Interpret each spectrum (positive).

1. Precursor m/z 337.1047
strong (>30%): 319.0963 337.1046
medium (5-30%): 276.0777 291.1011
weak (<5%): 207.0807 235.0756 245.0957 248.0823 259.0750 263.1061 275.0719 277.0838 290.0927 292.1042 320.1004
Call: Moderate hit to 3-hydroxy-8-methoxy-3-methyl-2,4-dihydrobenzo[a]anthracene-1,7,12-trione, COc1cccc2c1C(=O)c1ccc3c(c1C2=O)C(=O)CC(C)(O)C3; C20H16O5 as [M+H]+. The formula is firmer than the structure. Belongs to Phenylpropanoids and polyketides > Angucyclines. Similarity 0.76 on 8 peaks. tR 4.0 min.
Assigned peaks: 337.1046 C20H17O5+ (precursor); 319.0963 C20H15O4+ (H2O lost); 291.1011 C19H15O3+ (CH2O2 lost); 276.0777 C18H12O3+•; 263.1061 C18H15O2+ (C2H2O3 lost); 245.0957 C18H13O+ (C2H4O4 lost); 235.0756 C16H11O2+

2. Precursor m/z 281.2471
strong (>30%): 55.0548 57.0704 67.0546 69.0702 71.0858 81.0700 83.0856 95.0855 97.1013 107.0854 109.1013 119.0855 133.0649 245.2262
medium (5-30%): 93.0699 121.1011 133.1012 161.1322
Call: Ion formula C18H33O2+; adduct and structure open. Class: Fatty Acyls. tR 4.1 min.
Assigned peaks: 245.2262 C18H29+ (2 H2O lost); 133.1012 C10H13+; 121.1011 C9H13+; 119.0855 C9H11+; 109.1013 C8H13+; 107.0854 C8H11+; 97.1013 C7H13+; 95.0855 C7H11+; 93.0699 C7H9+; 83.0856 C6H11+; 81.0700 C6H9+; 71.0858 C5H11+; 69.0702 C5H9+; 67.0546 C5H7+; 57.0704 C4H9+; 55.0548 C4H7+

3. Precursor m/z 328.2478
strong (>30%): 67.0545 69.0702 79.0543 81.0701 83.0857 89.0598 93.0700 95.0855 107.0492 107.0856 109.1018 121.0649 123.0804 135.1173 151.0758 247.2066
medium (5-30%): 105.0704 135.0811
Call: Ion C18H34NO4+, likely [M+NH4]+ of C18H30O4; structure open. tR 4.1 min.
Assigned peaks: 247.2066 C17H27O+ (CH7NO3 lost); 151.0758 C9H11O2+; 135.1173 C10H15+; 135.0811 C9H11O+; 123.0804 C8H11O+; 121.0649 C8H9O+; 109.1018 C8H13+; 107.0856 C8H11+; 107.0492 C7H7O+; 105.0704 C8H9+; 95.0855 C7H11+; 93.0700 C7H9+; 83.0857 C6H11+; 81.0701 C6H9+; 79.0543 C6H7+; 69.0702 C5H9+; 67.0545 C5H7+

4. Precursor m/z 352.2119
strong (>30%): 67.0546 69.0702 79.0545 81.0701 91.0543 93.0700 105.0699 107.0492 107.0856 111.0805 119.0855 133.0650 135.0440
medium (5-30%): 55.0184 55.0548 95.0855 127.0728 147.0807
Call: Ion C19H30NO5+, likely [M+NH4]+ of C19H26O5; structure open. tR 4.1 min.
Assigned peaks: 147.0807 C10H11O+; 135.0440 C8H7O2+; 133.0650 C9H9O+; 119.0855 C9H11+; 111.0805 C7H11O+; 107.0856 C8H11+; 107.0492 C7H7O+; 105.0699 C8H9+; 95.0855 C7H11+; 93.0700 C7H9+; 91.0543 C7H7+; 81.0701 C6H9+; 79.0545 C6H7+; 69.0702 C5H9+; 67.0546 C5H7+; 55.0548 C4H7+; 55.0184 C3H3O+

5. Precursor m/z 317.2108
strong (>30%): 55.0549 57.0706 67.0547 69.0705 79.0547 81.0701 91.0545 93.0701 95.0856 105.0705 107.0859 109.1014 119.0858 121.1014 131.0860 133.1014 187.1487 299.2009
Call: Ion formula C20H29O3+; adduct and structure open. tR 4.1 min.
Assigned peaks: 299.2009 C20H27O2+ (H2O lost); 187.1487 C14H19+; 133.1014 C10H13+; 131.0860 C10H11+; 121.1014 C9H13+; 119.0858 C9H11+; 109.1014 C8H13+; 107.0859 C8H11+; 105.0705 C8H9+; 95.0856 C7H11+; 93.0701 C7H9+; 91.0545 C7H7+; 81.0701 C6H9+; 79.0547 C6H7+; 69.0705 C5H9+; 67.0547 C5H7+; 57.0706 C4H9+; 55.0549 C4H7+

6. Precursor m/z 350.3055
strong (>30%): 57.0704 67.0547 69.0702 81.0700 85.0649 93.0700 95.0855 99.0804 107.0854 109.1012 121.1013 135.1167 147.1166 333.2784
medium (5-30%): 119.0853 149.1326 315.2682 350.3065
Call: Ion formula C22H40NO2+; adduct and structure open. tR 4.2 min.
Assigned peaks: 350.3065 C22H40NO2+ (precursor); 333.2784 C22H37O2+ (NH3 lost); 315.2682 C22H35O+ (H2O + NH3 lost); 149.1326 C11H17+; 147.1166 C11H15+; 135.1167 C10H15+; 121.1013 C9H13+; 119.0853 C9H11+; 109.1012 C8H13+; 107.0854 C8H11+; 99.0804 C6H11O+; 95.0855 C7H11+; 93.0700 C7H9+; 85.0649 C5H9O+; 81.0700 C6H9+; 69.0702 C5H9+; 67.0547 C5H7+; 57.0704 C4H9+

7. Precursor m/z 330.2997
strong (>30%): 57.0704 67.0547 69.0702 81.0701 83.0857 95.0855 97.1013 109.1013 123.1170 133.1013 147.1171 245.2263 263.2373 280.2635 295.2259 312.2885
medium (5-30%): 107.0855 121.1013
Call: Ion formula C19H40NO3+; adduct and structure open. Class: Fatty Acyls. tR 4.2 min.
Assigned peaks: 312.2885 C19H38NO2+ (H2O lost); 280.2635 C18H34NO+ (CH6O2 lost); 263.2373 C18H31O+ (CH9NO2 lost); 245.2263 C18H29+ (CH11NO3 lost); 147.1171 C11H15+; 133.1013 C10H13+; 123.1170 C9H15+; 121.1013 C9H13+; 109.1013 C8H13+; 107.0855 C8H11+; 97.1013 C7H13+; 95.0855 C7H11+; 83.0857 C6H11+; 81.0701 C6H9+; 69.0702 C5H9+; 67.0547 C5H7+; 57.0704 C4H9+

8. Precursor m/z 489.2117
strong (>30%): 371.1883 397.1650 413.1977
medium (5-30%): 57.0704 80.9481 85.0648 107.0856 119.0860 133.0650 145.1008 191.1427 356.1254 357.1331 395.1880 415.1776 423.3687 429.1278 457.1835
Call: Ion C26H33O9+, likely [M+H]+ of C26H32O9; structure open. tR 4.2 min.
Assigned peaks: 457.1835 C25H29O8+ (CH4O lost); 415.1776 C23H27O7+ (C3H6O2 lost); 413.1977 C24H29O6+ (C2H4O3 lost); 397.1650 C23H25O6+ (C3H8O3 lost); 395.1880 C24H27O5+ (C2H6O4 lost); 357.1331 C20H21O6+; 191.1427 C13H19O+; 145.1008 C11H13+; 133.0650 C9H9O+; 119.0860 C9H11+; 107.0856 C8H11+; 85.0648 C5H9O+; 57.0704 C4H9+

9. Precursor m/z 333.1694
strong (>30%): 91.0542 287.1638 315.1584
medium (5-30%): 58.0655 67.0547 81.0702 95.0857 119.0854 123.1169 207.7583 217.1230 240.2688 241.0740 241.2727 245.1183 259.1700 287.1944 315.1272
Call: Ion formula C19H25O5+; adduct and structure open. tR 4.2 min.
Structure candidates for C19H24O5 [M+H]+, most likely first: CC1=CC2(C=C(C(=O)O)C34CCCC(C)(C)C3CC2OC4)OC1=O 0.13; something else 0.87
Assigned peaks: 315.1584 C19H23O4+ (H2O lost); 287.1638 C18H23O3+ (CH2O2 lost); 259.1700 C17H23O2+ (C2H2O3 lost); 245.1183 C15H17O3+ (C4H8O2 lost); 217.1230 C14H17O2+; 123.1169 C9H15+; 119.0854 C9H11+; 95.0857 C7H11+; 91.0542 C7H7+; 81.0702 C6H9+; 67.0547 C5H7+

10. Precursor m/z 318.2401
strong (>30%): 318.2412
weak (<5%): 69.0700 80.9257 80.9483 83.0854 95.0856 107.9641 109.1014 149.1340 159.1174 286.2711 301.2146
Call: Ion formula C18H33NNaO2+; adduct and structure open. This ion alone may not settle the call. tR 4.3 min.
Assigned peaks: 318.2412 C18H33NNaO2+ (precursor); 301.2146 C18H30NaO2+ (NH3 lost); 159.1174 C12H15+; 109.1014 C8H13+; 95.0856 C7H11+; 83.0854 C6H11+; 69.0700 C5H9+

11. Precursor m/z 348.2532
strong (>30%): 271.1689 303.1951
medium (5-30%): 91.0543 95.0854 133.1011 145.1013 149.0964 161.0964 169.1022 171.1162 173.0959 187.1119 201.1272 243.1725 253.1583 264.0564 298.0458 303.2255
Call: Ion formula C21H34NO3+; adduct and structure open. tR 4.3 min.
Assigned peaks: 303.1951 C19H27O3+ (C2H7N lost); 271.1689 C18H23O2+ (C3H11NO lost); 253.1583 C18H21O+ (C3H13NO2 lost); 201.1272 C14H17O+; 187.1119 C13H15O+; 173.0959 C12H13O+; 171.1162 C13H15+; 169.1022 C13H13+; 161.0964 C11H13O+; 149.0964 C10H13O+; 145.1013 C11H13+; 133.1011 C10H13+; 95.0854 C7H11+; 91.0543 C7H7+

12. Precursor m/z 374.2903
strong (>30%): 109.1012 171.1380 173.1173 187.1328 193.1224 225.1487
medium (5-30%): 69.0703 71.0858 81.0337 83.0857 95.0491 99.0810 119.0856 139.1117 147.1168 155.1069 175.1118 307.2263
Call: Ion C20H40NO5+, likely [M+NH4]+ of C20H36O5; structure open. tR 4.3 min.
Assigned peaks: 307.2263 C19H31O3+ (CH9NO2 lost); 193.1224 C12H17O2+; 187.1328 C10H19O3+; 175.1118 C12H15O+; 173.1173 C9H17O3+; 171.1380 C10H19O2+; 155.1069 C9H15O2+; 147.1168 C11H15+; 139.1117 C9H15O+; 119.0856 C9H11+; 109.1012 C8H13+; 99.0810 C6H11O+; 95.0491 C6H7O+; 83.0857 C6H11+; 81.0337 C5H5O+; 71.0858 C5H11+; 69.0703 C5H9+

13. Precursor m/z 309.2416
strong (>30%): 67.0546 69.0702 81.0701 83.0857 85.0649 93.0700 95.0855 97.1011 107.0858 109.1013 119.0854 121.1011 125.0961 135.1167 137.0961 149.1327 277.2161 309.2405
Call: Ion formula C19H33O3+; adduct and structure open. Class: Fatty Acyls. tR 4.3 min.
Assigned peaks: 309.2405 C19H33O3+ (precursor); 277.2161 C18H29O2+ (CH4O lost); 149.1327 C11H17+; 137.0961 C9H13O+; 135.1167 C10H15+; 125.0961 C8H13O+; 121.1011 C9H13+; 119.0854 C9H11+; 109.1013 C8H13+; 107.0858 C8H11+; 97.1011 C7H13+; 95.0855 C7H11+; 93.0700 C7H9+; 85.0649 C5H9O+; 83.0857 C6H11+; 81.0701 C6H9+; 69.0702 C5H9+; 67.0546 C5H7+

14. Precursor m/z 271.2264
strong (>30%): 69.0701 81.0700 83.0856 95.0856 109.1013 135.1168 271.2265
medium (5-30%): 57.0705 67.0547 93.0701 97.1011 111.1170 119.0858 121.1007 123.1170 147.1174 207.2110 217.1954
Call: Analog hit: 8-hydroxy-8-(3-octyloxiran-2-yl)octanoic acid | CCCCCCCCC1OC1C(O)CCCCCCC(=O)O | [M+H]+ | delta -44.0262 | -C2H4O. So [M+H]+ of C16H30O3. The scaffold is a hypothesis. tR 4.3 min.
Assigned peaks: 271.2265 C16H31O3+ (precursor); 217.1954 C16H25+ (3 H2O lost); 135.1168 C10H15+; 123.1170 C9H15+; 121.1007 C9H13+; 111.1170 C8H15+; 109.1013 C8H13+; 97.1011 C7H13+; 95.0856 C7H11+; 93.0701 C7H9+; 83.0856 C6H11+; 81.0700 C6H9+; 69.0701 C5H9+; 67.0547 C5H7+; 57.0705 C4H9+

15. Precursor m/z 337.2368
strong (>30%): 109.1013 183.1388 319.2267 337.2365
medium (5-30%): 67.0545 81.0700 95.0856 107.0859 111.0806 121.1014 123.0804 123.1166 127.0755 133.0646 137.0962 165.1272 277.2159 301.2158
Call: Ion formula C20H33O4+; adduct and structure open. tR 4.3 min.
Assigned peaks: 337.2365 C20H33O4+ (precursor); 319.2267 C20H31O3+ (H2O lost); 301.2158 C20H29O2+ (2 H2O lost); 277.2159 C18H29O2+ (C2H4O2 lost); 183.1388 C11H19O2+; 165.1272 C11H17O+; 137.0962 C9H13O+; 133.0646 C9H9O+; 127.0755 C7H11O2+; 123.1166 C9H15+; 123.0804 C8H11O+; 121.1014 C9H13+; 111.0806 C7H11O+; 109.1013 C8H13+; 107.0859 C8H11+; 95.0856 C7H11+; 81.0700 C6H9+; 67.0545 C5H7+

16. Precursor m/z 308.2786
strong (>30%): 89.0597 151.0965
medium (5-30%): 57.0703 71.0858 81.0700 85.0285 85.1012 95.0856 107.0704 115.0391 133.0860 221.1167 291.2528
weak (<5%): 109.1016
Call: Ion C16H38NO4+, likely [M+NH4]+ of C16H34O4; structure open. Class: Organooxygen compounds. tR 4.4 min.
Structure candidates for C16H34O4 [M+NH4]+, most likely first: 2-[2-(2-decoxyethoxy)ethoxy]ethanol, CCCCCCCCCCOCCOCCOCCO 0.49; 2-[2-[2-(8-methylnonoxy)ethoxy]ethoxy]ethanol, CC(C)CCCCCCCOCCOCCOCCO 0.14; 2-[2-[2-(3-methylnonoxy)ethoxy]ethoxy]ethanol, CCCCCCC(C)CCOCCOCCOCCO 0.06; 2-[2-[2-(7-methylnonoxy)ethoxy]ethoxy]ethanol, CCC(C)CCCCCCOCCOCCOCCO 0.04; something else 0.27
Assigned peaks: 291.2528 C16H35O4+ (NH3 lost); 151.0965 C6H15O4+; 107.0704 C4H11O3+; 95.0856 C7H11+; 85.1012 C6H13+; 85.0285 C4H5O2+; 81.0700 C6H9+; 71.0858 C5H11+; 57.0703 C4H9+

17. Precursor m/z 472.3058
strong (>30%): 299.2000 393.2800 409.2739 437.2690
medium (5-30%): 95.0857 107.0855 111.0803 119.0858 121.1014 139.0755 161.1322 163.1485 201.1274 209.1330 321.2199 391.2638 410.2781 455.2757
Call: Ion C28H42NO5+, likely [M+NH4]+ of C28H38O5; structure open. tR 4.4 min.
Assigned peaks: 437.2690 C28H37O4+ (H2O + NH3 lost); 409.2739 C27H37O3+ (CH5NO2 lost); 393.2800 C27H37O2+ (CH5NO3 lost); 391.2638 C27H35O2+ (CH7NO3 lost); 321.2199 C23H29O+; 299.2000 C20H27O2+; 209.1330 C16H17+; 201.1274 C14H17O+; 163.1485 C12H19+; 161.1322 C12H17+; 139.0755 C8H11O2+; 121.1014 C9H13+; 119.0858 C9H11+; 111.0803 C7H11O+; 107.0855 C8H11+; 95.0857 C7H11+

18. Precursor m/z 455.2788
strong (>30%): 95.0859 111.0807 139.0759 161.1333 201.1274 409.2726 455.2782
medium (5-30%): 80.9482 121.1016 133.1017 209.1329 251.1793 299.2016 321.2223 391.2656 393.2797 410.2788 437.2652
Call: Ion formula C28H39O5+; adduct and structure open. tR 4.4 min.
Assigned peaks: 455.2782 C28H39O5+ (precursor); 409.2726 C27H37O3+ (CH2O2 lost); 393.2797 C27H37O2+ (CH2O3 lost); 391.2656 C27H35O2+ (CH2O2 + H2O lost); 321.2223 C23H29O+; 299.2016 C20H27O2+; 251.1793 C19H23+; 209.1329 C16H17+; 201.1274 C14H17O+; 161.1333 C12H17+; 139.0759 C8H11O2+; 133.1017 C10H13+; 121.1016 C9H13+; 111.0807 C7H11O+; 95.0859 C7H11+

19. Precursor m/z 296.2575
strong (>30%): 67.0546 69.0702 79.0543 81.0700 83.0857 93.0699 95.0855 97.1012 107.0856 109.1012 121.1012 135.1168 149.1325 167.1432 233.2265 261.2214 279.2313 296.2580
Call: Ion formula C18H34NO2+; adduct and structure open. tR 4.4 min.
Assigned peaks: 296.2580 C18H34NO2+ (precursor); 279.2313 C18H31O2+ (NH3 lost); 261.2214 C18H29O+ (H2O + NH3 lost); 233.2265 C17H29+ (CH5NO2 lost); 167.1432 C11H19O+; 149.1325 C11H17+; 135.1168 C10H15+; 121.1012 C9H13+; 109.1012 C8H13+; 107.0856 C8H11+; 97.1012 C7H13+; 95.0855 C7H11+; 93.0699 C7H9+; 83.0857 C6H11+; 81.0700 C6H9+; 79.0543 C6H7+; 69.0702 C5H9+; 67.0546 C5H7+

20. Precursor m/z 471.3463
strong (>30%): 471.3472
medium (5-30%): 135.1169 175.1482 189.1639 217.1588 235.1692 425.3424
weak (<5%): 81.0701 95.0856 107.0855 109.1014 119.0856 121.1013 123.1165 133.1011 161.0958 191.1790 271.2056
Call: Tentative: enoxolone (C30H46O4, [M+H]+), CC1(C(=O)O)CCC2(C)CCC3(C)C(=CC(=O)C4C5(C)CCC(O)C(C)(C)C5CCC43C)C2C1, or a close isomer. Could also be CC1(C(=O)O)CCC2(C)CCC3(C)C(=C2C1)CC(=O)C1C2(C)CCC(O)C(C)(C)C2CCC13C. Compound class: Lipids and lipid-like molecules > Prenol lipids. tR 4.4 min.
Assigned peaks: 471.3472 C30H47O4+ (precursor); 425.3424 C29H45O2+ (CH2O2 lost); 271.2056 C19H27O+; 235.1692 C15H23O2+; 217.1588 C15H21O+; 191.1790 C14H23+; 189.1639 C14H21+; 175.1482 C13H19+; 135.1169 C10H15+; 133.1011 C10H13+; 123.1165 C9H15+; 121.1013 C9H13+; 119.0856 C9H11+; 109.1014 C8H13+; 107.0855 C8H11+; 95.0856 C7H11+; 81.0701 C6H9+

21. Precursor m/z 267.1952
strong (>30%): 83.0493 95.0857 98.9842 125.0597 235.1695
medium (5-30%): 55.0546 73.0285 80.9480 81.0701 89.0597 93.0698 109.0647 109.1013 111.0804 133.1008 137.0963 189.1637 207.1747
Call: Ion C16H27O3+, likely [M+H]+ of C16H26O3; structure open. tR 4.4 min.
Assigned peaks: 235.1695 C15H23O2+ (CH4O lost); 207.1747 C14H23O+ (C2H4O2 lost); 189.1637 C14H21+ (C2H6O3 lost); 137.0963 C9H13O+; 133.1008 C10H13+; 125.0597 C7H9O2+; 111.0804 C7H11O+; 109.1013 C8H13+; 109.0647 C7H9O+; 95.0857 C7H11+; 93.0698 C7H9+; 83.0493 C5H7O+; 81.0701 C6H9+; 73.0285 C3H5O2+; 55.0546 C4H7+

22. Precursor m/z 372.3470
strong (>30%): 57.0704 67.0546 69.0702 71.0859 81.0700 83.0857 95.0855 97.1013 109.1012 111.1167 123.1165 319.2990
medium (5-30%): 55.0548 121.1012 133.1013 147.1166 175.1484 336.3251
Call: Ion formula C22H46NO3+; adduct and structure open. tR 4.5 min.
Assigned peaks: 336.3251 C22H42NO+ (2 H2O lost); 319.2990 C22H39O+ (2 H2O + NH3 lost); 175.1484 C13H19+; 147.1166 C11H15+; 133.1013 C10H13+; 123.1165 C9H15+; 121.1012 C9H13+; 111.1167 C8H15+; 109.1012 C8H13+; 97.1013 C7H13+; 95.0855 C7H11+; 83.0857 C6H11+; 81.0700 C6H9+; 71.0859 C5H11+; 69.0702 C5H9+; 67.0546 C5H7+; 57.0704 C4H9+; 55.0548 C4H7+

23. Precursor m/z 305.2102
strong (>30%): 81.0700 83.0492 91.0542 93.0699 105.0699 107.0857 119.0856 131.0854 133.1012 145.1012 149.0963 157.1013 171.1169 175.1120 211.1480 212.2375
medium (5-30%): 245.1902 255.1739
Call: Ion formula C19H29O3+; adduct and structure open. tR 4.5 min.
Assigned peaks: 255.1739 C18H23O+ (CH6O2 lost); 245.1902 C17H25O+ (C2H4O2 lost); 211.1480 C16H19+ (C3H10O3 lost); 175.1120 C12H15O+; 171.1169 C13H15+; 157.1013 C12H13+; 149.0963 C10H13O+; 145.1012 C11H13+; 133.1012 C10H13+; 131.0854 C10H11+; 119.0856 C9H11+; 107.0857 C8H11+; 105.0699 C8H9+; 93.0699 C7H9+; 91.0542 C7H7+; 83.0492 C5H7O+; 81.0700 C6H9+

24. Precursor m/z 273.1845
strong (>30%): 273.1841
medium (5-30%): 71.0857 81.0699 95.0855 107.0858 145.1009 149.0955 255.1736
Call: Ion formula C18H25O2+; adduct and structure open. tR 4.5 min.
Assigned peaks: 273.1841 C18H25O2+ (precursor); 255.1736 C18H23O+ (H2O lost); 149.0955 C10H13O+; 145.1009 C11H13+; 107.0858 C8H11+; 95.0855 C7H11+; 81.0699 C6H9+; 71.0857 C5H11+

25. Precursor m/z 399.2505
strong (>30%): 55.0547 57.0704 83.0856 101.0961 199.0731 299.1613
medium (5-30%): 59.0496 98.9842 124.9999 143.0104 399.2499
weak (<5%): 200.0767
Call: Ion formula C18H40O7P+; adduct and structure open. Class: Organic phosphoric acids and derivatives. tR 4.5 min.
Assigned peaks: 399.2499 C18H40O7P+ (precursor); 299.1613 C12H28O6P+; 199.0731 C6H16O5P+; 143.0104 C2H8O5P+; 124.9999 C2H6O4P+; 101.0961 C6H13O+; 98.9842 H4O4P+; 83.0856 C6H11+; 59.0496 C3H7O+; 57.0704 C4H9+; 55.0547 C4H7+

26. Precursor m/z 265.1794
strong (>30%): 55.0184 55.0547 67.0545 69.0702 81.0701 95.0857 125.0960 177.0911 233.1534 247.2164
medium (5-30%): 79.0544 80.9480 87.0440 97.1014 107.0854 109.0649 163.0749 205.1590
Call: Ion formula C16H25O3+; adduct and structure open. tR 4.5 min.
Assigned peaks: 233.1534 C15H21O2+ (CH4O lost); 205.1590 C14H21O+ (C2H4O2 lost); 177.0911 C11H13O2+ (C5H12O lost); 163.0749 C10H11O2+; 125.0960 C8H13O+; 109.0649 C7H9O+; 107.0854 C8H11+; 97.1014 C7H13+; 95.0857 C7H11+; 87.0440 C4H7O2+; 81.0701 C6H9+; 79.0544 C6H7+; 69.0702 C5H9+; 67.0545 C5H7+; 55.0547 C4H7+; 55.0184 C3H3O+

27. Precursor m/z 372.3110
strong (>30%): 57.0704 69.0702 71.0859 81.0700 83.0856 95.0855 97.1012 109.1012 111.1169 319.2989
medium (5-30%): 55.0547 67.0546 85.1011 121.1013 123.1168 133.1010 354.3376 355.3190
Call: Ion C21H42NO4+, likely [M+NH4]+ of C21H38O4; structure open. Class: Fatty Acyls. tR 4.6 min.
Assigned peaks: 133.1010 C10H13+; 123.1168 C9H15+; 121.1013 C9H13+; 111.1169 C8H15+; 109.1012 C8H13+; 97.1012 C7H13+; 95.0855 C7H11+; 85.1011 C6H13+; 83.0856 C6H11+; 81.0700 C6H9+; 71.0859 C5H11+; 69.0702 C5H9+; 67.0546 C5H7+; 57.0704 C4H9+; 55.0547 C4H7+

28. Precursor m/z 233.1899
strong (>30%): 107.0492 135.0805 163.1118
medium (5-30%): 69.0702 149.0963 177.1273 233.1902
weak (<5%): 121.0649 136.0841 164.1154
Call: Ion formula C16H25O+; adduct and structure open. tR 4.6 min.
Assigned peaks: 233.1902 C16H25O+ (precursor); 177.1273 C12H17O+ (C4H8 lost); 163.1118 C11H15O+ (C5H10 lost); 149.0963 C10H13O+ (C6H12 lost); 135.0805 C9H11O+ (C7H14 lost); 121.0649 C8H9O+; 107.0492 C7H7O+; 69.0702 C5H9+

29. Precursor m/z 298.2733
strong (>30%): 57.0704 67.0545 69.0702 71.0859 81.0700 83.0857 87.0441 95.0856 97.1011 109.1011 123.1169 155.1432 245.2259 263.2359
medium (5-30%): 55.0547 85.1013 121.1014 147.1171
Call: Ion formula C18H36NO2+; adduct and structure open. tR 4.6 min.
Assigned peaks: 263.2359 C18H31O+ (H2O + NH3 lost); 245.2259 C18H29+ (2 H2O + NH3 lost); 155.1432 C10H19O+; 147.1171 C11H15+; 123.1169 C9H15+; 121.1014 C9H13+; 109.1011 C8H13+; 97.1011 C7H13+; 95.0856 C7H11+; 87.0441 C4H7O2+; 85.1013 C6H13+; 83.0857 C6H11+; 81.0700 C6H9+; 71.0859 C5H11+; 69.0702 C5H9+; 67.0545 C5H7+; 57.0704 C4H9+; 55.0547 C4H7+

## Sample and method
Source given for the study: environmental samples
Instrument: Q Exactive
Preparation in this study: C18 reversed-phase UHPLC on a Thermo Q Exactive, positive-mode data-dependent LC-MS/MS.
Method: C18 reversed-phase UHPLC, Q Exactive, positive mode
Data set: EMP 500 Metabolomics
